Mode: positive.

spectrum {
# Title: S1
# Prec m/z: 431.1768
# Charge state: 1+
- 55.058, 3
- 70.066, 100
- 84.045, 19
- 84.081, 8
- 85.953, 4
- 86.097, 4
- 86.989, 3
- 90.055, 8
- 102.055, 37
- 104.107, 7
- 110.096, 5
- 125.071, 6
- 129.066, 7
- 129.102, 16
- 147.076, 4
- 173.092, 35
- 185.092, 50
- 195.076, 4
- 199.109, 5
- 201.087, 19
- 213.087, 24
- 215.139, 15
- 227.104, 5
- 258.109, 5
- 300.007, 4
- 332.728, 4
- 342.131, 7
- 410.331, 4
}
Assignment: Ion C17H27N4O9+, likely [M+H]+ of C17H26N4O9; structure open. Retention 22 s.
Peaks: 70.066: C4H8N+; 84.045: C4H6NO+; 84.081: C5H10N+; 90.055: C3H8NO2+; 102.055: C4H8NO2+; 104.107: C5H14NO+; 110.096: C7H12N+; 125.071: C6H9N2O+; 129.066: C5H9N2O2+; 129.102: C6H13N2O+; 147.076: C5H11N2O3+; 173.092: C7H13N2O3+; 185.092: C8H13N2O3+; 201.087: C8H13N2O4+; 213.087: C9H13N2O4+; 215.139: C10H19N2O3+; 227.104: C10H15N2O4+; 258.109: C10H16N3O5+
Ranked candidates for C17H26N4O9 [M+H]+: CC(NC(=O)C(CCC(=O)O)NC(=O)C(CC(=O)O)NC(=O)C1CCCN1)C(=O)O (in silico) 0.07; Cortagen, CC(N)C(=O)NC(CCC(=O)O)C(=O)NC(CC(=O)O)C(=O)N1CCCC1C(=O)O 0.06; CC(NC(=O)C(CCC(=O)O)NC(=O)C1CCCN1C(=O)C(N)CC(=O)O)C(=O)O (in silico) 0.05; none of these 0.82

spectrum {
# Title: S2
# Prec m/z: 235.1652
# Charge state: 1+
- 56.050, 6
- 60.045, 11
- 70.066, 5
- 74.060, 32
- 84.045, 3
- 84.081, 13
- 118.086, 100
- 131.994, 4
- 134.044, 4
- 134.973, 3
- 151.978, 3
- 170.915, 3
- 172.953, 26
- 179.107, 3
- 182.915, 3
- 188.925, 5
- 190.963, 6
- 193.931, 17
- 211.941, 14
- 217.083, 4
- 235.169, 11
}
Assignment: Composition C10H23N2O4+; not identified further. Retention 21 s.
Peaks: 56.050: C3H6N+; 60.045: C2H6NO+; 70.066: C4H8N+; 74.060: C3H8NO+; 84.081: C5H10N+; 118.086: C5H12NO2+

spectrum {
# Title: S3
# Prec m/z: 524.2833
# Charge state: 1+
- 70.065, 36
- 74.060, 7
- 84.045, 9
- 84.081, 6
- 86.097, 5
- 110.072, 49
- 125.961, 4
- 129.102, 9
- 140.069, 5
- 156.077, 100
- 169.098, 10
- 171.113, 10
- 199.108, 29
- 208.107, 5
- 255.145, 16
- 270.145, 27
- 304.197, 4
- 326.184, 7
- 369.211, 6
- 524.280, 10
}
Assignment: Ion C23H38N7O7+, likely [M+H]+ of C23H37N7O7; structure open. Retention 142 s.
Peaks: 70.065: C4H8N+; 74.060: C3H8NO+; 84.045: C4H6NO+; 84.081: C5H10N+; 86.097: C5H12N+; 110.072: C5H8N3+; 129.102: C6H13N2O+; 156.077: C6H10N3O2+; 169.098: C8H13N2O2+; 171.113: C8H15N2O2+; 199.108: C9H15N2O3+; 255.145: C11H19N4O3+; 270.145: C12H20N3O4+; 369.211: C12H29N6O7+; 524.280: C23H38N7O7+ (precursor)
Ranked candidates for C23H37N7O7 [M+H]+: CC(NC(=O)C1CCCN1C(=O)C(N)C(C)O)C(=O)NC(C(=O)NC(Cc1cnc[nH]1)C(=O)O)C(C)C (in silico) 0.18; none of these 0.82

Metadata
Species: Mus musculus
Mass spectrometer: Q Exactive
Study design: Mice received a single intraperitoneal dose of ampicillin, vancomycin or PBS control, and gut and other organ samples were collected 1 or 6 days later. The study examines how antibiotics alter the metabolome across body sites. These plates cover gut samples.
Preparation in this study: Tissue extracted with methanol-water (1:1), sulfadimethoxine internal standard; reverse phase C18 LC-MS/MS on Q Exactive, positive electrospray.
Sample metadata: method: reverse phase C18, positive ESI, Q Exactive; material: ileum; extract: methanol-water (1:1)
Title: ABX 3D Mouse Plates 1-16
Keywords: 3DMouse
